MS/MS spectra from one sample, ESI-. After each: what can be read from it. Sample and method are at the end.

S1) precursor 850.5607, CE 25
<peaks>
• 168.043 → 5 C4H11NO4P-
• 224.069 → 4 C7H15NO5P-
• 229.196 → 5 C17H25-
• 255.233 → 68 C16H31O2-
• 283.243 → 36 C21H31-
• 327.233 → 100 C22H31O2-
• 480.309 → 18 C23H47NO7P-
• 790.540 → 92 C45H77NO8P-
</peaks>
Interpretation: phosphatidylcholine; PC 16:0_22:6; C46H80NO8P; [M+HCOO]-. Double-bond positions are not determined. Observed at 494 s.

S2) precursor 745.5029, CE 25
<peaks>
• 152.995 → 8 C3H6O5P-
• 255.233 → 37 C16H31O2-
• 279.233 → 100 C18H31O2-
• 327.233 → 5 C22H31O2-
• 483.271 → 4 C22H44O9P-
• 699.479 → 4
• 745.502 → 76 C40H74O10P- (precursor)
</peaks>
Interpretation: [M-H]- of PG 16:0_18:2, C40H75O10P (rule-based lipid annotation). Observed at 496 s.

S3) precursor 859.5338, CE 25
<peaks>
• 152.995 → 7
• 223.001 → 4 C6H8O7P-
• 241.011 → 19 C6H10O8P-
• 255.234 → 5 C16H31O2-
• 277.217 → 11 C18H29O2-
• 279.234 → 6 C18H31O2-
• 283.264 → 5 C18H35O2-
• 301.224 → 9
• 305.248 → 9 C20H33O2-
• 336.309 → 4
• 582.077 → 4
• 859.535 → 100 C45H80O13P- (precursor)
</peaks>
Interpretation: phosphatidylinositol; PI 36:3; C45H81O13P; [M-H]-. Observed at 494 s.

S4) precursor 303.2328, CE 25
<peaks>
• 165.106 → 3
• 192.079 → 2
• 205.197 → 3 C15H25-
• 259.243 → 9 C19H31-
• 301.205 → 6
• 303.233 → 100 C20H31O2- (precursor)
</peaks>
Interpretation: Ion formula C20H31O2-; adduct and structure open. Possibly formed in the source. Observed at 488 s.

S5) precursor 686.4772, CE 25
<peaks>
• 80.059 → 6
• 91.915 → 7
• 106.963 → 8
• 110.937 → 8
• 206.072 → 7
• 227.201 → 21 C14H27O2-
• 251.201 → 100 C16H27O2-
• 253.219 → 9
• 255.233 → 42 C16H31O2-
• 279.233 → 60 C18H31O2-
• 301.222 → 34
• 460.795 → 8
• 574.996 → 7
• 583.363 → 8
• 686.477 → 36 C37H69NO8P- (precursor)
</peaks>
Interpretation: [M-H]- of PE 32:2, C37H70NO8P. Observed at 488 s.

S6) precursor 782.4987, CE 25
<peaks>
• 78.958 → 21
• 152.995 → 46 C3H6O5P-
• 255.233 → 100 C16H31O2-
• 279.233 → 16 C18H31O2-
• 281.247 → 4
• 283.263 → 10 C18H35O2-
• 301.227 → 6
• 303.232 → 29 C20H31O2-
• 319.229 → 12 C20H31O3-
• 391.226 → 79 C19H36O6P-
• 409.236 → 36 C19H38O7P-
• 439.225 → 10 C23H36O6P-
• 695.466 → 83 C39H68O8P-
• 782.510 → 34
</peaks>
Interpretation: PS 36:4, C42H74NO10P, [M-H]-; phosphatidylserine by its class-specific fragments. Sum composition; the individual chains are not resolved. Observed at 489 s.

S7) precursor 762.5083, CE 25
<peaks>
• 140.011 → 5 C2H7NO4P-
• 196.037 → 4 C5H11NO5P-
• 259.243 → 6 C19H31-
• 279.233 → 43 C18H31O2-
• 281.249 → 14 C18H33O2-
• 301.217 → 21 C20H29O2-
• 303.233 → 100 C20H31O2-
• 476.279 → 8 C23H43NO7P-
• 762.508 → 34 C43H73NO8P- (precursor)
</peaks>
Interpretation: Lipid: PE 18:2_20:4 (C43H74NO8P, [M-H]-). Double-bond positions are not determined. Observed at 494 s.

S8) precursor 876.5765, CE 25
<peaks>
• 168.043 → 4 C4H11NO4P-
• 259.244 → 4
• 279.233 → 22 C18H31O2-
• 303.233 → 100 C20H31O2-
• 305.248 → 52 C20H33O2-
• 329.248 → 21 C22H33O2-
• 530.326 → 9 C27H49NO7P-
• 816.556 → 78 C47H79NO8P-
</peaks>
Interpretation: phosphatidylcholine; PC 40:7; C48H82NO8P; [M+HCOO]-. Sum composition; the individual chains are not resolved. Observed at 491 s.

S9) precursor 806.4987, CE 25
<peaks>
• 78.958 → 14
• 152.995 → 41 C3H6O5P-
• 255.233 → 100 C16H31O2-
• 279.233 → 8 C18H31O2-
• 301.243 → 4
• 327.232 → 19 C22H31O2-
• 391.226 → 66 C19H36O6P-
• 409.236 → 28 C19H38O7P-
• 463.224 → 7 C25H36O6P-
• 719.466 → 64 C41H68O8P-
• 806.494 → 19 C44H73NO10P- (precursor)
</peaks>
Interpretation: PS 16:0_22:6, C44H74NO10P, [M-H]-; phosphatidylserine by its class-specific fragments. Observed at 489 s.

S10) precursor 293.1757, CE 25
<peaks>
• 193.159 → 10 C13H21O-
• 220.147 → 18 C14H20O2-•
• 221.154 → 71 C14H21O2-
• 227.287 → 6
• 236.105 → 100 C13H16O4-•
• 249.186 → 6 C16H25O2-
• 293.177 → 35 C17H25O4- (precursor)
</peaks>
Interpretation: Ion formula C17H25O4-; adduct and structure open. Observed at 492 s.

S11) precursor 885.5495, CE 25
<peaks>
• 200.207 → 3
• 218.827 → 3
• 241.012 → 12 C6H10O8P-
• 281.248 → 7 C18H33O2-
• 281.831 → 3
• 283.265 → 4
• 297.035 → 5
• 301.222 → 10
• 303.234 → 7
• 305.248 → 9 C20H33O2-
• 417.238 → 5
• 579.297 → 4
• 581.306 → 4
• 885.549 → 100 C47H82O13P- (precursor)
</peaks>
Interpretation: phosphatidylinositol; PI 38:4; C47H83O13P; [M-H]-. Sum composition; the individual chains are not resolved. Observed at 490 s.

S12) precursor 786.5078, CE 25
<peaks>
• 81.873 → 4
• 116.872 → 4
• 140.010 → 7
• 157.006 → 5 C6H6O3P-
• 216.152 → 4
• 279.233 → 74 C18H31O2-
• 281.248 → 20 C18H33O2-
• 283.243 → 37 C21H31-
• 301.203 → 9
• 301.238 → 6 C17H33O4-
• 303.232 → 13 C20H31O2-
• 306.063 → 5
• 325.219 → 24
• 327.233 → 100 C22H31O2-
• 476.276 → 16
• 478.294 → 10 C23H45NO7P-
• 786.508 → 57 C45H73NO8P- (precursor)
</peaks>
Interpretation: Likely formula C45H74NO8P ([M-H]-, ion C45H73NO8P-). Likely class: Glycerophospholipids. Observed at 497 s.

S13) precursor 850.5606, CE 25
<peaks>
• 168.042 → 6 C4H11NO4P-
• 224.069 → 4 C7H15NO5P-
• 255.233 → 41 C16H31O2-
• 259.243 → 4 C19H31-
• 279.233 → 26 C18H31O2-
• 281.248 → 4 C18H33O2-
• 283.243 → 22 C21H31-
• 301.217 → 7 C20H29O2-
• 303.233 → 64 C20H31O2-
• 327.233 → 63 C22H31O2-
• 480.310 → 11 C23H47NO7P-
• 504.309 → 5 C25H47NO7P-
• 790.540 → 100 C45H77NO8P-
</peaks>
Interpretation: Fragments are those of a phosphatidylcholine. Mass fits PC 38:6, C46H80NO8P, as [M+HCOO]-. Only the total of carbons and double bonds is known. Observed at 488 s.

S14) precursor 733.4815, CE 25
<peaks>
• 110.984 → 8 CH4O4P-
• 167.011 → 6 C4H8O5P-
• 229.195 → 6 C17H25-
• 255.233 → 82 C16H31O2-
• 281.249 → 5
• 283.243 → 42 C21H31-
• 327.233 → 100 C22H31O2-
• 423.253 → 22
• 673.529 → 6
• 733.483 → 41 C42H70O8P- (precursor)
</peaks>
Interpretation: Ion formula C42H70O8P-; adduct and structure open. Likely class: Glycerophospholipids. Observed at 490 s.

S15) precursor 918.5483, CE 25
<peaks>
• 112.985 → 100 C2H2NaO4-
</peaks>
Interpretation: Ion formula C48H82NNaO12P-; adduct and structure open. Another ion of the same compound would help confirm this. Observed at 495 s.

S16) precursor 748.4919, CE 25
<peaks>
• 140.011 → 6 C2H7NO4P-
• 168.042 → 9
• 196.037 → 4 C5H11NO5P-
• 229.195 → 7 C17H25-
• 241.217 → 76 C15H29O2-
• 255.233 → 14 C16H31O2-
• 256.236 → 5
• 269.226 → 4 C20H29-
• 280.234 → 4
• 281.248 → 14 C18H33O2-
• 282.251 → 11
• 283.243 → 39 C21H31-
• 301.202 → 4 C16H29O5-
• 301.242 → 4
• 313.217 → 9 C21H29O2-
• 327.233 → 100 C22H31O2-
• 327.278 → 4
• 438.263 → 20 C20H41NO7P-
• 688.549 → 74
• 748.499 → 71 C42H71NO8P- (precursor)
</peaks>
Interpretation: [M-H]- of PE 15:0_22:6, C42H72NO8P (rule-based lipid annotation). Double-bond positions are not determined. Observed at 492 s.

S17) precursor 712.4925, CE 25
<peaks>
• 253.217 → 34 C16H29O2-
• 279.233 → 100 C18H31O2-
• 450.263 → 5 C21H41NO7P-
• 712.493 → 25 C39H71NO8P- (precursor)
</peaks>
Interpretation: Lipid: PE 16:1_18:2 (C39H72NO8P, [M-H]-). Double-bond positions are not determined. Observed at 493 s.

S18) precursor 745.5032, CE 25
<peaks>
• 152.995 → 9 C3H6O5P-
• 255.233 → 34 C16H31O2-
• 279.233 → 100 C18H31O2-
• 483.273 → 4 C22H44O9P-
• 745.503 → 74 C40H74O10P- (precursor)
</peaks>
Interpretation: [M-H]- of PG 16:0_18:2, C40H75O10P (rule-based lipid annotation). Chain lengths come from the fragments; sn-positions and double-bond positions are open. Observed at 489 s.

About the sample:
Organism: Mus musculus
Instrument: Thermo Q Exactive Plus Orbitrap
Study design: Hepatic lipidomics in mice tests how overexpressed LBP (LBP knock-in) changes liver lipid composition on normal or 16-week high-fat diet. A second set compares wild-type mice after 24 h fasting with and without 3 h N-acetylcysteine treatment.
Treatment: 24 h fasting, no NAC
Genotype: wild type
Material: liver
Method: negative mode, reversed phase C18
This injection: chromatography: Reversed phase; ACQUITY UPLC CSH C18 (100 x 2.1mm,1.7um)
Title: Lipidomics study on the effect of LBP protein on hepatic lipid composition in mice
